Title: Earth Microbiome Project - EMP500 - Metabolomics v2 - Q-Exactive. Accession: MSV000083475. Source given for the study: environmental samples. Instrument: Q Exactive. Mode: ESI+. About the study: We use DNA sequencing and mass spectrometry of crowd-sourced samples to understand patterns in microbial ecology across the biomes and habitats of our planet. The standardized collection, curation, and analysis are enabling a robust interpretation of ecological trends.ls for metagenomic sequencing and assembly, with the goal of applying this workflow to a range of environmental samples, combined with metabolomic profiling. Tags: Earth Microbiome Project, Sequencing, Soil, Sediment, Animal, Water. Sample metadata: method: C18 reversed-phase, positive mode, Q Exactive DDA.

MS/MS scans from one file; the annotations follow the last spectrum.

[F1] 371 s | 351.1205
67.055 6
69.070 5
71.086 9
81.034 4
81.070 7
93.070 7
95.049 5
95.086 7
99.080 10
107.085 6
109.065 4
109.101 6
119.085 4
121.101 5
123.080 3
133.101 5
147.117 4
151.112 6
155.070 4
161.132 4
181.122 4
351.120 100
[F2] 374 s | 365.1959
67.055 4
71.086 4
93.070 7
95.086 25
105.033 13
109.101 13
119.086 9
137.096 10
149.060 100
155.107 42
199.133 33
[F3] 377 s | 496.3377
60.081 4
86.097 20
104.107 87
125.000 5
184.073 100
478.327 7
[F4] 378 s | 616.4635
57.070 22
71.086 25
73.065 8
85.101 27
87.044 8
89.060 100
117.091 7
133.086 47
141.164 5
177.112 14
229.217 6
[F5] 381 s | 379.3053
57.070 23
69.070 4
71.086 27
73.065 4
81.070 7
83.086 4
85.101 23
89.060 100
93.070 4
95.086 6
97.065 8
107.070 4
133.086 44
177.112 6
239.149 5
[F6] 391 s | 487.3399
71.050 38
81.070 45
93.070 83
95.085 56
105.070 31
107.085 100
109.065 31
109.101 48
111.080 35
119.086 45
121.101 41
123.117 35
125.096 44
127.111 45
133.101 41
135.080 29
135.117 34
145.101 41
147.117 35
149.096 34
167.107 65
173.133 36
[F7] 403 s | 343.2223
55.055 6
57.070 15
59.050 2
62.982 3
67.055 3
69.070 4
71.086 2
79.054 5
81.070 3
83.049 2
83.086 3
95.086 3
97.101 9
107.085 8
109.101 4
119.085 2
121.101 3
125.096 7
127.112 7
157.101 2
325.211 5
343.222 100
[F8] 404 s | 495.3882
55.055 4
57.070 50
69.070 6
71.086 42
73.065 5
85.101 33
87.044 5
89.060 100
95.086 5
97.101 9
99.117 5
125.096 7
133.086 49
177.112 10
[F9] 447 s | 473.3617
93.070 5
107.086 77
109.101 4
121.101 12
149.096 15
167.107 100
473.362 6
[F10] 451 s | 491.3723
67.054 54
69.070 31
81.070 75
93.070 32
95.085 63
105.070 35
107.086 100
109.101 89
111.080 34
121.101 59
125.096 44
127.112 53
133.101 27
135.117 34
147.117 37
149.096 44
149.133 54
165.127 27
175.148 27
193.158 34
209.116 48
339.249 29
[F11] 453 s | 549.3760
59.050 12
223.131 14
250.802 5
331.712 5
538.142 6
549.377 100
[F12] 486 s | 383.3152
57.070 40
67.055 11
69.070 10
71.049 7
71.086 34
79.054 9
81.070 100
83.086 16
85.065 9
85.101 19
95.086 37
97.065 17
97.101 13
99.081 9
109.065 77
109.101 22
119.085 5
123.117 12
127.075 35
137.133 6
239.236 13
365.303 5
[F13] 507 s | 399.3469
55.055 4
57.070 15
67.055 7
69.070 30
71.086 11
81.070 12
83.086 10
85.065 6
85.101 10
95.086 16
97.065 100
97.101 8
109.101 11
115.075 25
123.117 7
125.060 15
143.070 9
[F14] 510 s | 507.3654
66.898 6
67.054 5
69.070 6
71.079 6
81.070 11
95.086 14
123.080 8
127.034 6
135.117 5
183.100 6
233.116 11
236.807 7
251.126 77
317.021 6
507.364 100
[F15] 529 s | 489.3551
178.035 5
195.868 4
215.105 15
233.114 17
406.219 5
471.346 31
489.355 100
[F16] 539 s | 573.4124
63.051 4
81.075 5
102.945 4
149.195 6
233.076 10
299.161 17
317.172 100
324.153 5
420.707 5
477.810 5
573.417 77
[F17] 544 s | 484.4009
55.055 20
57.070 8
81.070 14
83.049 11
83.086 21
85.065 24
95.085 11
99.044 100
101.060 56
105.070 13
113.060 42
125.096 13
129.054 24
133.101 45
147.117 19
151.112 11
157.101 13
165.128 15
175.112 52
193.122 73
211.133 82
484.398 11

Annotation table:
F1 (351.1205): C19H20NaO5+; most likely C19H20O5 as [M+Na]+. No structure assigned. This ion alone may not settle the call.
Peaks: 67.055 = C5H7+ | 69.070 = C5H9+ | 71.086 = C5H11+ | 81.034 = C5H5O+ | 81.070 = C6H9+ | 93.070 = C7H9+ | 95.049 = C6H7O+ | 95.086 = C7H11+ | 99.080 = C6H11O+ | 107.085 = C8H11+ | 109.065 = C7H9O+ | 109.101 = C8H13+ | 119.085 = C9H11+ | 121.101 = C9H13+ | 123.080 = C8H11O+ | 133.101 = C10H13+ | 147.117 = C11H15+ | 151.112 = C10H15O+ | 155.070 = C8H11O3+ | 161.132 = C12H17+ | 181.122 = C11H17O2+ | 351.120 = C19H20NaO5+ (precursor)
F2 (365.1959): C20H29O6+; most likely C20H28O6 as [M+H]+. No structure assigned. Likely class: Benzene and substituted derivatives. (p = 0.90).
Peaks: 67.055 = C5H7+ | 71.086 = C5H11+ | 93.070 = C7H9+ | 95.086 = C7H11+ | 105.033 = C7H5O+ | 109.101 = C8H13+ | 119.086 = C9H11+ | 137.096 = C9H13O+ | 149.060 = C9H9O2+ | 155.107 = C9H15O2+ | 199.133 = C11H19O3+
F3 (496.3377): LPC 16:0, C24H51NO7P, [M]+ (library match). (lysophosphatidylcholine).
Peaks: 60.081 = C3H10N+ | 86.097 = C5H12N+ | 104.107 = C5H14NO+ | 125.000 = C2H6O4P+ | 184.073 = C5H15NO4P+
F4 (616.4635): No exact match. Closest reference: Polidocanol, CCCCCCCCCCCCOCCOCCOCCOCCOCCOCCOCCOCCOCCO ([M+NH4]+ 600.4681), shifted by +15.9949 (+O). That gives C30H62O11 ([M+NH4]+). Suggests an extra oxygen (hydroxylated or oxidized form). The scaffold is a hypothesis.
Peaks: 57.070 = C4H9+ | 71.086 = C5H11+ | 73.065 = C4H9O+ | 85.101 = C6H13+ | 87.044 = C4H7O2+ | 89.060 = C4H9O2+ | 117.091 = C6H13O2+ | 133.086 = C6H13O3+ | 177.112 = C8H17O4+ | 229.217 = C14H29O2+
F5 (379.3053): Ion formula C20H43O6+; adduct and structure open. Likely class: Organooxygen compounds.
Peaks: 57.070 = C4H9+ | 69.070 = C5H9+ | 71.086 = C5H11+ | 73.065 = C4H9O+ | 81.070 = C6H9+ | 83.086 = C6H11+ | 85.101 = C6H13+ | 89.060 = C4H9O2+ | 93.070 = C7H9+ | 95.086 = C7H11+ | 97.065 = C6H9O+ | 107.070 = C4H11O3+ | 133.086 = C6H13O3+ | 177.112 = C8H17O4+ | 239.149 = C10H23O6+
F6 (487.3399): Unknown.
F7 (343.2223): C17H31N2O5+ fits the precursor and fragments; [M+H]+ of C17H30N2O5. Structure not assigned.
Peaks: 55.055 = C4H7+ | 57.070 = C4H9+ | 59.050 = C3H7O+ | 67.055 = C5H7+ | 69.070 = C5H9+ | 71.086 = C5H11+ | 79.054 = C6H7+ | 81.070 = C6H9+ | 83.049 = C5H7O+ | 83.086 = C6H11+ | 95.086 = C7H11+ | 97.101 = C7H13+ | 107.085 = C8H11+ | 109.101 = C8H13+ | 119.085 = C9H11+ | 121.101 = C9H13+ | 125.096 = C8H13O+ | 127.112 = C8H15O+ | 157.101 = C12H13+ | 325.211 = C17H29N2O4+ loss of H2O | 343.222 = C17H31N2O5+ (precursor)
F8 (495.3882): Ion formula C26H55O8+; adduct and structure open. Likely class: Organooxygen compounds. (p = 0.99).
Peaks: 55.055 = C4H7+ | 57.070 = C4H9+ | 69.070 = C5H9+ | 71.086 = C5H11+ | 73.065 = C4H9O+ | 85.101 = C6H13+ | 87.044 = C4H7O2+ | 89.060 = C4H9O2+ | 95.086 = C7H11+ | 97.101 = C7H13+ | 99.117 = C7H15+ | 125.096 = C8H13O+ | 133.086 = C6H13O3+ | 177.112 = C8H17O4+
F9 (473.3617): Ion formula C30H49O4+; adduct and structure open. (p = 1.00).
Peaks: 93.070 = C7H9+ | 107.086 = C8H11+ | 109.101 = C8H13+ | 121.101 = C9H13+ | 149.096 = C10H13O+ | 167.107 = C10H15O2+ | 473.362 = C30H49O4+ (precursor)
F10 (491.3723): Ion formula C30H51O5+; adduct and structure open. (p = 1.00).
Peaks: 67.054 = C5H7+ | 69.070 = C5H9+ | 81.070 = C6H9+ | 93.070 = C7H9+ | 95.085 = C7H11+ | 105.070 = C8H9+ | 107.086 = C8H11+ | 109.101 = C8H13+ | 111.080 = C7H11O+ | 121.101 = C9H13+ | 125.096 = C8H13O+ | 127.112 = C8H15O+ | 133.101 = C10H13+ | 135.117 = C10H15+ | 147.117 = C11H15+ | 149.096 = C10H13O+ | 149.133 = C11H17+ | 165.127 = C11H17O+ | 175.148 = C13H19+ | 193.158 = C13H21O+ | 209.116 = C12H17O3+
F11 (549.3760): No annotation.
F12 (383.3152): Ion formula probably C23H43O4+. (p = 0.72).
Peaks: 57.070 = C4H9+ | 67.055 = C5H7+ | 69.070 = C5H9+ | 71.049 = C4H7O+ | 71.086 = C5H11+ | 79.054 = C6H7+ | 81.070 = C6H9+ | 83.086 = C6H11+ | 85.065 = C5H9O+ | 85.101 = C6H13+ | 95.086 = C7H11+ | 97.065 = C6H9O+ | 97.101 = C7H13+ | 99.081 = C6H11O+ | 109.065 = C7H9O+ | 109.101 = C8H13+ | 119.085 = C9H11+ | 123.117 = C9H15+ | 127.075 = C7H11O2+ | 137.133 = C10H17+ | 239.236 = C16H31O+
F13 (399.3469): C24H47O4+; most likely C24H46O4 as [M+H]+. No structure assigned.
Peaks: 55.055 = C4H7+ | 57.070 = C4H9+ | 67.055 = C5H7+ | 69.070 = C5H9+ | 71.086 = C5H11+ | 81.070 = C6H9+ | 83.086 = C6H11+ | 85.065 = C5H9O+ | 85.101 = C6H13+ | 95.086 = C7H11+ | 97.065 = C6H9O+ | 97.101 = C7H13+ | 109.101 = C8H13+ | 115.075 = C6H11O2+ | 123.117 = C9H15+ | 125.060 = C7H9O2+ | 143.070 = C7H11O3+
F14 (507.3654): Ion formula C28H52NaO6+; adduct and structure open. (p = 0.90).
Peaks: 67.054 = C5H7+ | 69.070 = C5H9+ | 81.070 = C6H9+ | 95.086 = C7H11+ | 123.080 = C8H11O+ | 135.117 = C10H15+ | 233.116 = C14H17O3+ | 251.126 = C12H20NaO4+ | 507.364 = C28H52NaO6+ (precursor)
F15 (489.3551): C28H50NaO5+; most likely C28H50O5 as [M+Na]+. No structure assigned. (p = 0.97).
Peaks: 215.105 = C12H16NaO2+ | 233.114 = C12H18NaO3+ | 471.346 = C28H48NaO4+ loss of H2O | 489.355 = C28H50NaO5+ (precursor)
F16 (573.4124): No confident match or formula.
F17 (484.4009): C28H54NO5+; most likely C28H50O5 as [M+NH4]+. No structure assigned.
Peaks: 55.055 = C4H7+ | 57.070 = C4H9+ | 81.070 = C6H9+ | 83.049 = C5H7O+ | 83.086 = C6H11+ | 85.065 = C5H9O+ | 95.085 = C7H11+ | 99.044 = C5H7O2+ | 101.060 = C5H9O2+ | 105.070 = C8H9+ | 113.060 = C6H9O2+ | 125.096 = C8H13O+ | 129.054 = C6H9O3+ | 133.101 = C10H13+ | 147.117 = C11H15+ | 151.112 = C10H15O+ | 157.101 = C12H13+ | 165.128 = C11H17O+ | 175.112 = C12H15O+ | 193.122 = C12H17O2+ | 211.133 = C12H19O3+ | 484.398 = C28H54NO5+ (precursor)
